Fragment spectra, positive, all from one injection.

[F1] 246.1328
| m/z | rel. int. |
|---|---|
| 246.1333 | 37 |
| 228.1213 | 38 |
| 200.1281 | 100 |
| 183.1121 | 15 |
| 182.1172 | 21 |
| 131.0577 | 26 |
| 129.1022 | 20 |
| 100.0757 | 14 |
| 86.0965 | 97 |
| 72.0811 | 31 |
Composition C11H20NO5+; not identified further. Class: Carboxylic acids and derivatives. RT 0.4 min.
Peak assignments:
72.0811 C4H10N+
86.0965 C5H12N+
100.0757 C5H10NO+
182.1172 C10H16NO2+ loss of CH2O2 + H2O
200.1281 C10H18NO3+ loss of CH2O2
246.1333 C11H20NO5+ (precursor)

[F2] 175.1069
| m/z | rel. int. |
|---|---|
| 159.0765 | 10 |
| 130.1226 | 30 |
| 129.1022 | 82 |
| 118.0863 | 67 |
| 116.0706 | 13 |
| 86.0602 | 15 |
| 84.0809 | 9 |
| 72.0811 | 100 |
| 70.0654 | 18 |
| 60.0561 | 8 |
Level 3: C7H14N2O3 | [M+H]+ | Gly-Val or isomer | CC(C)C(NC(=O)CN)C(=O)O. Class: Organic acids and derivatives > Carboxylic acids and derivatives. RT 0.4 min.
Peak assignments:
70.0654 C4H8N+
72.0811 C4H10N+
84.0809 C5H10N+ loss of C2H5NO3
116.0706 C5H10NO2+ loss of C2H5NO
118.0863 C5H12NO2+ loss of C2H3NO
129.1022 C6H13N2O+ loss of CH2O2
159.0765 C6H11N2O3+ loss of CH4

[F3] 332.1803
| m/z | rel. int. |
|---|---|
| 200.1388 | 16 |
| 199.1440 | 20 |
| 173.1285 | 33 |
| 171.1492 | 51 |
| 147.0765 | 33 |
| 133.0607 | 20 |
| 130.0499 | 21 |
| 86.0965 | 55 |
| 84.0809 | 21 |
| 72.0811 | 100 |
Ion C14H26N3O6+, likely [M+H]+ of C14H25N3O6; structure open. RT 0.4 min.
Peak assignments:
72.0811 C4H10N+
84.0809 C5H10N+
86.0965 C5H12N+
130.0499 C5H8NO3+
133.0607 C4H9N2O3+
147.0765 C5H11N2O3+
171.1492 C9H19N2O+
173.1285 C8H17N2O2+
199.1440 C10H19N2O2+
200.1388 C9H18N3O2+
Possible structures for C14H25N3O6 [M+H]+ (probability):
Val-Val-Asp, CC(C)C(N)C(=O)NC(C(=O)NC(CC(=O)O)C(=O)O)C(C)C, p=0.16
not listed, p=0.84

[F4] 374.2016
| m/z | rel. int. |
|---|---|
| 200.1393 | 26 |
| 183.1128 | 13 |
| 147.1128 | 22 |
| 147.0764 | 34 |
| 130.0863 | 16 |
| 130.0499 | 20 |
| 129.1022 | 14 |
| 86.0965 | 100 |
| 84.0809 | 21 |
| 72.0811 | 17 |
Ion C15H28N5O6+, likely [M+H]+ of C15H27N5O6; structure open. Class: Polypeptides. RT 0.4 min.
Peak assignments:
72.0811 C4H10N+
84.0809 C5H10N+
86.0965 C5H12N+
129.1022 C6H13N2O+
130.0499 C5H8NO3+
130.0863 C6H12NO2+
147.0764 C5H11N2O3+
147.1128 C6H15N2O2+
183.1128 C9H15N2O2+
200.1393 C9H18N3O2+

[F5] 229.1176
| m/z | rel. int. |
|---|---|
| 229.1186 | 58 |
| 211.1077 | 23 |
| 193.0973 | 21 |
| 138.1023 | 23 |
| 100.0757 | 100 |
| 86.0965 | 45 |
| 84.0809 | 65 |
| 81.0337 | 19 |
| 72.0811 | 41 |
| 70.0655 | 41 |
Composition C10H17N2O4+; not identified further. Class: Carboxylic acids and derivatives. RT 0.4 min.
Peak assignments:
70.0655 C4H8N+
72.0811 C4H10N+
81.0337 C5H5O+
84.0809 C5H10N+
86.0965 C5H12N+
100.0757 C5H10NO+
193.0973 C10H13N2O2+ loss of 2 H2O
211.1077 C10H15N2O3+ loss of H2O
229.1186 C10H17N2O4+ (precursor)
Possible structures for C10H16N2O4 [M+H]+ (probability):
Pyroglutamylvaline, CC(C)C(NC(=O)C1CCC(=O)N1)C(=O)O, p=0.18
3-(3,6-dioxo-5-propan-2-ylpiperazin-2-yl)propanoic acid, CC(C)C1NC(=O)C(CCC(=O)O)NC1=O, p=0.03
not listed, p=0.79

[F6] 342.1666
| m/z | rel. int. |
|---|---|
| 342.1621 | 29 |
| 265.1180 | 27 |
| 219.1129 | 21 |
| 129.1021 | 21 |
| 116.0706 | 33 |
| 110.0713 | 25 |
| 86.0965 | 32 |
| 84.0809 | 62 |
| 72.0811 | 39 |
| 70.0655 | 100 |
Ion C15H24N3O6+, likely [M+H]+ of C15H23N3O6; structure open. RT 0.4 min.
Peak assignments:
70.0655 C4H8N+
72.0811 C4H10N+
84.0809 C5H10N+
86.0965 C5H12N+
110.0713 C5H8N3+
116.0706 C5H10NO2+
129.1021 C6H13N2O+
219.1129 C12H15N2O2+
265.1180 C13H17N2O4+ loss of C2H7NO2
342.1621 C15H24N3O6+ (precursor)
Possible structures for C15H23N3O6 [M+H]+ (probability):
Glu-Pro-Pro, NC(CCC(=O)O)C(=O)N1CCCC1C(=O)N1CCCC1C(=O)O, p=0.10
not listed, p=0.90

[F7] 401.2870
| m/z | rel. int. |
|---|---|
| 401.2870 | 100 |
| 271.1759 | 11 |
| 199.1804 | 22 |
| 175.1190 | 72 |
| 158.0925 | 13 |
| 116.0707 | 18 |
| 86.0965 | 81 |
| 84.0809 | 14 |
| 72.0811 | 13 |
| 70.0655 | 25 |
[M+H]+ of leucylisoleucylarginine (C18H36N6O4); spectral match. CC(CC)C(NC(=O)C(N)CC(C)C)C(=O)NC(CCCN=C(N)N)C(=O)O Ambiguous: leucylleucylarginine (CC(C)CC(N)C(=O)NC(CC(C)C)C(=O)NC(CCCN=C(N)N)C(=O)O) fits too. Belongs to Polypeptides. RT 0.4 min.
Peak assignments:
70.0655 C4H8N+
72.0811 C4H10N+
84.0809 C5H10N+
86.0965 C5H12N+
116.0707 C5H10NO2+
158.0925 C6H12N3O2+
175.1190 C6H15N4O2+
199.1804 C11H23N2O+
271.1759 C12H23N4O3+
401.2870 C18H37N6O4+ (precursor)

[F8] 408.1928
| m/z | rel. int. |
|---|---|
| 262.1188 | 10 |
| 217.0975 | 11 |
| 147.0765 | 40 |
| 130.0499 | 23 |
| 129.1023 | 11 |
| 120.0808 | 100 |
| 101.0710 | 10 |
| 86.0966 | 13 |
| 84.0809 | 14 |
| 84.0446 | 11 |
Ion C20H27FN3O5+; neutral C20H26FN3O5, RDBE 9; structure open. RT 0.4 min.
Peak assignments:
84.0446 C4H6NO+
84.0809 C5H10N+
86.0966 C5H12N+
101.0710 C4H9N2O+
120.0808 C8H10N+
129.1023 C6H13N2O+
130.0499 C5H8NO3+
147.0765 C5H11N2O3+

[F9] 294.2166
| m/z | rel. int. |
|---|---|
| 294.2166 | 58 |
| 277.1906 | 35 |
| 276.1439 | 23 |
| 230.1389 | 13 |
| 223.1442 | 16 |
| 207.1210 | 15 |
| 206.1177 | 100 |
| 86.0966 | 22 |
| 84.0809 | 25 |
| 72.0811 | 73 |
Ion C16H28N3O2+, likely [M+H]+ of C16H27N3O2; structure open. RT 0.5 min.
Peak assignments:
72.0811 C4H10N+
84.0809 C5H10N+
86.0966 C5H12N+
206.1177 C12H16NO2+ loss of C4H12N2
223.1442 C12H19N2O2+ loss of C4H9N
277.1906 C16H25N2O2+ loss of NH3
294.2166 C16H28N3O2+ (precursor)
Possible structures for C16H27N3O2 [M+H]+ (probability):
NCCCCNCCCNC(=O)CCc1ccc(O)cc1 (in silico), p=0.17
NCCCNCCCCNC(=O)CCc1ccc(O)cc1 (in silico), p=0.05
not listed, p=0.78

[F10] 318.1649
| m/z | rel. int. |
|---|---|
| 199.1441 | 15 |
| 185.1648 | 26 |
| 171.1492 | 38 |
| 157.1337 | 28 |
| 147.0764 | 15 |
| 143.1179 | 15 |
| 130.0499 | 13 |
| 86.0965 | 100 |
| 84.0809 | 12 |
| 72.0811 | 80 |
Ion C13H24N3O6+, likely [M+H]+ of C13H23N3O6; structure open. RT 0.5 min.
Peak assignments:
72.0811 C4H10N+
84.0809 C5H10N+
86.0965 C5H12N+
130.0499 C5H8NO3+
143.1179 C7H15N2O+
147.0764 C5H11N2O3+
157.1337 C8H17N2O+
171.1492 C9H19N2O+
185.1648 C10H21N2O+
199.1441 C10H19N2O2+
Possible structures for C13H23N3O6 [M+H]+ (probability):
Ala-Val-Glu, CC(N)C(=O)NC(C(=O)NC(CCC(=O)O)C(=O)O)C(C)C, p=0.09
Val-Ala-Glu, CC(NC(=O)C(N)C(C)C)C(=O)NC(CCC(=O)O)C(=O)O, p=0.07
Gly-Ile-Glu, CCC(C)C(NC(=O)CN)C(=O)NC(CCC(=O)O)C(=O)O, p=0.03
not listed, p=0.81

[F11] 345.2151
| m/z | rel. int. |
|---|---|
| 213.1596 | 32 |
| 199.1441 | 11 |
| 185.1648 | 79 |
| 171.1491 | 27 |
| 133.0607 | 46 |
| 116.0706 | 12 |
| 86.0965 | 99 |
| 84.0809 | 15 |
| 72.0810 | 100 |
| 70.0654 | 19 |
Ion C15H29N4O5+, likely [M+H]+ of C15H28N4O5; structure open. Class: Polypeptides. RT 0.5 min.
Peak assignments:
70.0654 C4H8N+
72.0810 C4H10N+
84.0809 C5H10N+
86.0965 C5H12N+
116.0706 C5H10NO2+
133.0607 C4H9N2O3+
171.1491 C9H19N2O+
185.1648 C10H21N2O+
199.1441 C10H19N2O2+
213.1596 C11H21N2O2+
Possible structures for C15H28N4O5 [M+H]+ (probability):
Val-Leu-Asn, CC(C)CC(NC(=O)C(N)C(C)C)C(=O)NC(CC(N)=O)C(=O)O, p=0.21
Val-Ile-Asn, CCC(C)C(NC(=O)C(N)C(C)C)C(=O)NC(CC(N)=O)C(=O)O, p=0.08
not listed, p=0.71

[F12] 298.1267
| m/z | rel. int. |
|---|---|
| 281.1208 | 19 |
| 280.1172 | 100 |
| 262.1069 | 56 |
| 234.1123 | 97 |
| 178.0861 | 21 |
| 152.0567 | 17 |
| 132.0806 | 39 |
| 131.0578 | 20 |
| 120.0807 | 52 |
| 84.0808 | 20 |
Ion C14H20NO6+, likely [M+H]+ of C14H19NO6; structure open. Class: Carboxylic acids and derivatives. RT 0.5 min.
Peak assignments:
84.0808 C5H10N+
120.0807 C8H10N+
132.0806 C9H10N+
178.0861 C10H12NO2+
234.1123 C13H16NO3+ loss of CH2O2 + H2O
262.1069 C14H16NO4+ loss of 2 H2O
280.1172 C14H18NO5+ loss of H2O
Possible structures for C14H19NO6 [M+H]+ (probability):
O=C(O)C(Cc1ccccc1)NCC1(O)OCC(O)C1O, p=0.24
O=C(O)C(Cc1ccccc1)NCC(=O)C(O)C(O)CO, p=0.19
not listed, p=0.57

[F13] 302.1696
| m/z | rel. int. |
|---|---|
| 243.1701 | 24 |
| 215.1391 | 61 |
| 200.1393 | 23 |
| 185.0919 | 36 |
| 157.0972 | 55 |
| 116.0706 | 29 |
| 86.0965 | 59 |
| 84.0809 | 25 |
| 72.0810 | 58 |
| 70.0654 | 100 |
Ion C13H24N3O5+, likely [M+H]+ of C13H23N3O5; structure open. Class: Carboxylic acids and derivatives. RT 0.5 min.
Peak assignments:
70.0654 C4H8N+
72.0810 C4H10N+
84.0809 C5H10N+
86.0965 C5H12N+
116.0706 C5H10NO2+
157.0972 C7H13N2O2+
185.0919 C8H13N2O3+
200.1393 C9H18N3O2+
215.1391 C10H19N2O3+ loss of C3H5NO2
243.1701 C12H23N2O3+ loss of CHNO2

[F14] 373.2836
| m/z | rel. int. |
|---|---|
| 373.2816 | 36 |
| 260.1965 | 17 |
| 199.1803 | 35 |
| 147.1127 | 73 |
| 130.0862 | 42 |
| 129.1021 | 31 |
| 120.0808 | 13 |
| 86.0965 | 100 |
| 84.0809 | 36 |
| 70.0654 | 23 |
[M+H]+ of C18H36N4O4: isoleucylisoleucyllysine, CCC(C)C(N)C(=O)NC(C(=O)NC(CCCCN)C(=O)O)C(C)CC, or an isomer much like it. Class: Polypeptides. RT 0.5 min.
Peak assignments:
70.0654 C4H8N+
84.0809 C5H10N+
86.0965 C5H12N+
120.0808 C8H10N+
129.1021 C6H13N2O+
130.0862 C6H12NO2+
147.1127 C6H15N2O2+
199.1803 C11H23N2O+
260.1965 C12H26N3O3+
373.2816 C18H37N4O4+ (precursor)

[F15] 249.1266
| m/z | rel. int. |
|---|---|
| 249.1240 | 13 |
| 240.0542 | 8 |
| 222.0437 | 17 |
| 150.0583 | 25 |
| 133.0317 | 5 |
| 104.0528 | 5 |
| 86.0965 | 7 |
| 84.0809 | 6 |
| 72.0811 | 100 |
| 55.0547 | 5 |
[M+H]+ of C10H20N2O3S; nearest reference CSCCC(NC(=O)C(N)C(C)C)C(=O)O, or a close isomer. Belongs to Organic acids and derivatives / Carboxylic acids and derivatives. RT 0.5 min.
Peak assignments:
55.0547 C4H7+
72.0811 C4H10N+
84.0809 C5H10N+
86.0965 C5H12N+
104.0528 C4H10NS+
133.0317 C5H9O2S+
150.0583 C5H12NO2S+ loss of C5H9NO
249.1240 C10H21N2O3S+ (precursor)

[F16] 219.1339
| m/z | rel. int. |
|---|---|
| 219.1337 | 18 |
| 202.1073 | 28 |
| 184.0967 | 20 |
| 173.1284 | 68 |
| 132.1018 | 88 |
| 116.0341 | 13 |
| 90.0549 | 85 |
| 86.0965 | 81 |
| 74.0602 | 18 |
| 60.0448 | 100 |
[M+H]+ of C9H18N2O4. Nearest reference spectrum Serylleucine, CC(C)CC(NC(=O)C(N)CO)C(=O)O; the fit is partial, so an isomer is as likely. The spectrum does not separate it from Ser-Ile (CCC(C)C(NC(=O)C(N)CO)C(=O)O). Class: Carboxylic acids and derivatives. RT 0.5 min.
Peak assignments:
60.0448 C2H6NO+
86.0965 C5H12N+
90.0549 C3H8NO2+
132.1018 C6H14NO2+ loss of C3H5NO2
173.1284 C8H17N2O2+ loss of CH2O2
184.0967 C9H14NO3+ loss of H2O + NH3
202.1073 C9H16NO4+ loss of NH3
219.1337 C9H19N2O4+ (precursor)

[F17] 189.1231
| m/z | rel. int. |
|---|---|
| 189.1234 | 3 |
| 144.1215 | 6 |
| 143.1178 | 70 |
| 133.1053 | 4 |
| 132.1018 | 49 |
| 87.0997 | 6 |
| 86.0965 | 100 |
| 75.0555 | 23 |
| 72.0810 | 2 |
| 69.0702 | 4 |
Ion C8H17N2O3+, likely [M+H]+ of C8H16N2O3; structure open. Class: Carboxylic acids and derivatives. RT 0.5 min.
Peak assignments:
75.0555 C2H7N2O+
86.0965 C5H12N+
132.1018 C6H14NO2+ loss of C2H3NO
143.1178 C7H15N2O+ loss of CH2O2
189.1234 C8H17N2O3+ (precursor)
Possible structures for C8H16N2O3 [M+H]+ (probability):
Gly-Ile, CCC(C)C(NC(=O)CN)C(=O)O, p=0.15
Gly-Leu, CC(C)CC(NC(=O)CN)C(=O)O, p=0.12
not listed, p=0.73

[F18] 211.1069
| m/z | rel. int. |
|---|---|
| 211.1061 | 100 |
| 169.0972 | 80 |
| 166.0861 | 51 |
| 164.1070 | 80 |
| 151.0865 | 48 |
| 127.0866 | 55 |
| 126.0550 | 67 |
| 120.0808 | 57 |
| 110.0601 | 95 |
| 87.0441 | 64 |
Ion C10H15N2O3+, likely [M+H]+ of C10H14N2O3; structure open. RT 0.6 min.
Peak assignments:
87.0441 C4H7O2+
110.0601 C6H8NO+
120.0808 C8H10N+ loss of C2H5NO3
126.0550 C6H8NO2+ loss of C4H7NO
127.0866 C6H11N2O+ loss of C4H4O2
151.0865 C8H11N2O+ loss of C2H4O2
166.0861 C9H12NO2+ loss of CH3NO
169.0972 C8H13N2O2+ loss of C2H2O
211.1061 C10H15N2O3+ (precursor)

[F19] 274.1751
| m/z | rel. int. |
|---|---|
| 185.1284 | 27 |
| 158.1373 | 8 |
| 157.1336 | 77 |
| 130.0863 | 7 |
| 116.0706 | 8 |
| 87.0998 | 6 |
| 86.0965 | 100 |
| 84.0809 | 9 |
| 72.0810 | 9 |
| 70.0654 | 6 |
Ion C12H24N3O4+, likely [M+H]+ of C12H23N3O4; structure open. Class: Polypeptides. RT 0.6 min.
Peak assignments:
70.0654 C4H8N+
72.0810 C4H10N+
84.0809 C5H10N+
86.0965 C5H12N+
116.0706 C5H10NO2+
130.0863 C6H12NO2+
157.1336 C8H17N2O+
185.1284 C9H17N2O2+ loss of C3H7NO2
Possible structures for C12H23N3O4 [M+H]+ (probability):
Ile-Ala-Ala, CCC(C)C(N)C(=O)NC(C)C(=O)NC(C)C(=O)O, p=0.15
Leu-Ala-Ala, CC(C)CC(N)C(=O)NC(C)C(=O)NC(C)C(=O)O, p=0.11
not listed, p=0.74

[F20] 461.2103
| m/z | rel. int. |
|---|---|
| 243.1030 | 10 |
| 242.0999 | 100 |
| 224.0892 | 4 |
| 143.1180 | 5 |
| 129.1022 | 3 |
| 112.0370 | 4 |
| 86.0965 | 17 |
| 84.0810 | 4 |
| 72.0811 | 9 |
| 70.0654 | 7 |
Composition C18H34N2NaO10+; not identified further. RT 0.6 min.
Peak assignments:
70.0654 C4H8N+
72.0811 C4H10N+
86.0965 C5H12N+
112.0370 C3H7NNaO2+
143.1180 C7H15N2O+
242.0999 C9H17NNaO5+

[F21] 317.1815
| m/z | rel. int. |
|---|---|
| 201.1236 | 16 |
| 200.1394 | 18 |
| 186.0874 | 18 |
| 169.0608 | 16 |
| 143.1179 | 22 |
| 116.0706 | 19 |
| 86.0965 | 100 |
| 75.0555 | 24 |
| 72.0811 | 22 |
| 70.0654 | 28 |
Ion C13H25N4O5+, likely [M+H]+ of C13H24N4O5; structure open. RT 0.6 min.
Peak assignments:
70.0654 C4H8N+
72.0811 C4H10N+
75.0555 C2H7N2O+
86.0965 C5H12N+
116.0706 C5H10NO2+
143.1179 C7H15N2O+
169.0608 C7H9N2O3+
186.0874 C7H12N3O3+
200.1394 C9H18N3O2+
201.1236 C9H17N2O3+
Possible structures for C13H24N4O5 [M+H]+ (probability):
Ile-Asn-Ala, CCC(C)C(N)C(=O)NC(CC(N)=O)C(=O)NC(C)C(=O)O, p=0.16
Leu-Asn-Ala, CC(C)CC(N)C(=O)NC(CC(N)=O)C(=O)NC(C)C(=O)O, p=0.06
Gly-Gln-Ile, CCC(C)C(NC(=O)C(CCC(N)=O)NC(=O)CN)C(=O)O, p=0.03
not listed, p=0.75

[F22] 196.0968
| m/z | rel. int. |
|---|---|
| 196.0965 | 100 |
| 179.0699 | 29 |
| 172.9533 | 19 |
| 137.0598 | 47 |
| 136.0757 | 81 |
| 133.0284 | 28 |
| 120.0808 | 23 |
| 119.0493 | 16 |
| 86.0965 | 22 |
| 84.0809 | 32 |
Ion formula probably C10H14NO3+. RT 0.6 min.
Peak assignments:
84.0809 C5H10N+
119.0493 C8H7O+ loss of C2H7NO2
120.0808 C8H10N+ loss of C2H4O3
133.0284 C8H5O2+ loss of C2H9NO
136.0757 C8H10NO+ loss of C2H4O2
137.0598 C8H9O2+ loss of C2H5NO
179.0699 C10H11O3+ loss of NH3
196.0965 C10H14NO3+ (precursor)
Possible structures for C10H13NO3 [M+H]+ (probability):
Tyrosine methyl ester, COC(=O)C(N)Cc1ccc(O)cc1, p=0.43
not listed, p=0.57

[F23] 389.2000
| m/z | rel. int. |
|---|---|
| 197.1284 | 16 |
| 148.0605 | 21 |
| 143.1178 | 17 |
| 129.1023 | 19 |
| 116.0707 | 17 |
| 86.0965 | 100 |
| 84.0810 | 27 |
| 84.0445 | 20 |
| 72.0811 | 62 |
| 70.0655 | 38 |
Ion C16H29N4O7+, likely [M+H]+ of C16H28N4O7; structure open. RT 0.6 min.
Peak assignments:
70.0655 C4H8N+
72.0811 C4H10N+
84.0445 C4H6NO+
84.0810 C5H10N+
86.0965 C5H12N+
116.0707 C5H10NO2+
129.1023 C6H13N2O+
143.1178 C7H15N2O+
148.0605 C5H10NO4+
197.1284 C10H17N2O2+
Possible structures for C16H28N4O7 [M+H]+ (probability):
Gln-Glu-Ile, CCC(C)C(NC(=O)C(CCC(=O)O)NC(=O)C(N)CCC(N)=O)C(=O)O, p=0.06
Glu-Gln-Ile, CCC(C)C(NC(=O)C(CCC(N)=O)NC(=O)C(N)CCC(=O)O)C(=O)O, p=0.04
not listed, p=0.90

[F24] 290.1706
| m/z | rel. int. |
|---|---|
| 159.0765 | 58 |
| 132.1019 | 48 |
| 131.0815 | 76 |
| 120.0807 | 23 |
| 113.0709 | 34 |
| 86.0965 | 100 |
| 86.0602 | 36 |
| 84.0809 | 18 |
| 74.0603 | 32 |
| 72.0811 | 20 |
Ion C12H24N3O5+, likely [M+H]+ of C12H23N3O5; structure open. Class: Carboxylic acids and derivatives. RT 0.7 min.
Peak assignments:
72.0811 C4H10N+
74.0603 C3H8NO+
84.0809 C5H10N+
86.0602 C4H8NO+
86.0965 C5H12N+
113.0709 C5H9N2O+
120.0807 C8H10N+
131.0815 C5H11N2O2+
132.1019 C6H14NO2+
159.0765 C6H11N2O3+
Possible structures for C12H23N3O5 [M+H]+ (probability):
Thr-Gly-Leu, CC(C)CC(NC(=O)CNC(=O)C(N)C(C)O)C(=O)O, p=0.29
Thr-Gly-Ile, CCC(C)C(NC(=O)CNC(=O)C(N)C(C)O)C(=O)O, p=0.13
not listed, p=0.58

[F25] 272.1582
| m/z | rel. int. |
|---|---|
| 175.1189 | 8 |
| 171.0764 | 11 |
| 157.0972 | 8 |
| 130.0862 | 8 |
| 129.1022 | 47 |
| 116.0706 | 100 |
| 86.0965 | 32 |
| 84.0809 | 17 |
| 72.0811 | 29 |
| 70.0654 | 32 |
Ion C12H22N3O4+, likely [M+H]+ of C12H21N3O4; structure open. Class: Carboxylic acids and derivatives. RT 0.7 min.
Peak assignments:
70.0654 C4H8N+
72.0811 C4H10N+
84.0809 C5H10N+
86.0965 C5H12N+
116.0706 C5H10NO2+
129.1022 C6H13N2O+
130.0862 C6H12NO2+
157.0972 C7H13N2O2+
171.0764 C7H11N2O3+
Possible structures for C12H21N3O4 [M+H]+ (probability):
Gly-Val-Pro, CC(C)C(NC(=O)CN)C(=O)N1CCCC1C(=O)O, p=0.13
CCC(C)C(NC(N)=O)C(=O)N1CCCC1C(=O)O (in silico), p=0.04
not listed, p=0.83

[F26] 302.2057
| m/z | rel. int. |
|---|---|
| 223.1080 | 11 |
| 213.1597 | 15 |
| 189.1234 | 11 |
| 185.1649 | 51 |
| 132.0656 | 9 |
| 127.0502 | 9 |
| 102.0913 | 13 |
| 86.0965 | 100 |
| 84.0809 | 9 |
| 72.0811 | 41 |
Ion C14H28N3O4+, likely [M+H]+ of C14H27N3O4; structure open. Class: Polypeptides. RT 0.7 min.
Peak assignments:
72.0811 C4H10N+
84.0809 C5H10N+
86.0965 C5H12N+
102.0913 C5H12NO+
127.0502 C5H7N2O2+
132.0656 C5H10NO3+
185.1649 C10H21N2O+
189.1234 C8H17N2O3+
213.1597 C11H21N2O2+ loss of C3H7NO2
Possible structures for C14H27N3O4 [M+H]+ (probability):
Ile-Val-Ala, CCC(C)C(N)C(=O)NC(C(=O)NC(C)C(=O)O)C(C)C, p=0.06
Val-Ile-Ala, CCC(C)C(NC(=O)C(N)C(C)C)C(=O)NC(C)C(=O)O, p=0.04
not listed, p=0.90

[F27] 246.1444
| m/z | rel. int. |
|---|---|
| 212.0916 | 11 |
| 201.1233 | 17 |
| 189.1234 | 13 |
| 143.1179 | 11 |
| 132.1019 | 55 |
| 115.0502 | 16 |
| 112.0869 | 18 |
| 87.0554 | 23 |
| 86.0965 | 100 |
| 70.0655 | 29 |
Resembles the [M+H]+ spectrum of aspartylleucine (CC(C)CC(NC(=O)C(N)CC(=O)O)C(=O)O, m/z 247.1288); the precursor differs by +HN -O. 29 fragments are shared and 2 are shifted. Likely C10H19N3O4, observed as [M+H]+. Probably O replaced by NH (such as acid to amide); the site is not known. Treat the relationship as a lead only. RT 0.8 min.
Peak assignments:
70.0655 C4H8N+
86.0965 C5H12N+
87.0554 C3H7N2O+
115.0502 C4H7N2O2+
132.1019 C6H14NO2+
143.1179 C7H15N2O+
189.1234 C8H17N2O3+ loss of C2H3NO
201.1233 C9H17N2O3+ loss of CH3NO

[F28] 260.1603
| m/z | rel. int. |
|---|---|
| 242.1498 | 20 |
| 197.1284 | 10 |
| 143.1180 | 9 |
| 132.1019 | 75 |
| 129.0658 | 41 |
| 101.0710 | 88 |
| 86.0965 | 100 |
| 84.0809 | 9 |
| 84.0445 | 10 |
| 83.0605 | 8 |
Ion C11H22N3O4+, likely [M+H]+ of C11H21N3O4; structure open. Class: Carboxylic acids and derivatives. RT 0.8 min.
Peak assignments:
83.0605 C4H7N2+
84.0445 C4H6NO+
84.0809 C5H10N+
86.0965 C5H12N+
101.0710 C4H9N2O+
129.0658 C5H9N2O2+
132.1019 C6H14NO2+
143.1180 C7H15N2O+
197.1284 C10H17N2O2+ loss of CH5NO2
242.1498 C11H20N3O3+ loss of H2O

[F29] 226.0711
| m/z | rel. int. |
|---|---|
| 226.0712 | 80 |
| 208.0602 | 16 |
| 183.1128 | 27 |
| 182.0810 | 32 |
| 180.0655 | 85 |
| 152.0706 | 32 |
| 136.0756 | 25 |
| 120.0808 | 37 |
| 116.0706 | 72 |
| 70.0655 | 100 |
Ion C10H12NO5+, likely [M+H]+ of C10H11NO5; structure open. Class: Carboxylic acids and derivatives. RT 0.8 min.
Peak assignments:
70.0655 C4H8N+
120.0808 C8H10N+
136.0756 C8H10NO+ loss of C2H2O4
152.0706 C8H10NO2+ loss of C2H2O3
180.0655 C9H10NO3+ loss of CH2O2
182.0810 C9H12NO3+ loss of CO2
208.0602 C10H10NO4+ loss of H2O
226.0712 C10H12NO5+ (precursor)

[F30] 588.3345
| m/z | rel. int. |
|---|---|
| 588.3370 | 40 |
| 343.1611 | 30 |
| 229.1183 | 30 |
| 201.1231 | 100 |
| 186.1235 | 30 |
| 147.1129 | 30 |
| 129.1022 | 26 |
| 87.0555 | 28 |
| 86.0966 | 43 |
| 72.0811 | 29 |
Ion C25H46N7O9+, likely [M+H]+ of C25H45N7O9; structure open. Class: Carboxylic acids and derivatives. RT 0.8 min.
Peak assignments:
72.0811 C4H10N+
86.0966 C5H12N+
87.0555 C3H7N2O+
129.1022 C6H13N2O+
147.1129 C6H15N2O2+
186.1235 C8H16N3O2+
201.1231 C9H17N2O3+
343.1611 C14H23N4O6+
588.3370 C25H46N7O9+ (precursor)

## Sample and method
Organism or sample type: Mus musculus
MS platform: Q Exactive
Preparation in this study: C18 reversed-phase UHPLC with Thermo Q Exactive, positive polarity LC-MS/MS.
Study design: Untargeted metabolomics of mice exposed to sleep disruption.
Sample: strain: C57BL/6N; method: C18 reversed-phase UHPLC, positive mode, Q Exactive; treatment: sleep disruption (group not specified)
Study: ONR MouseStudy
Repository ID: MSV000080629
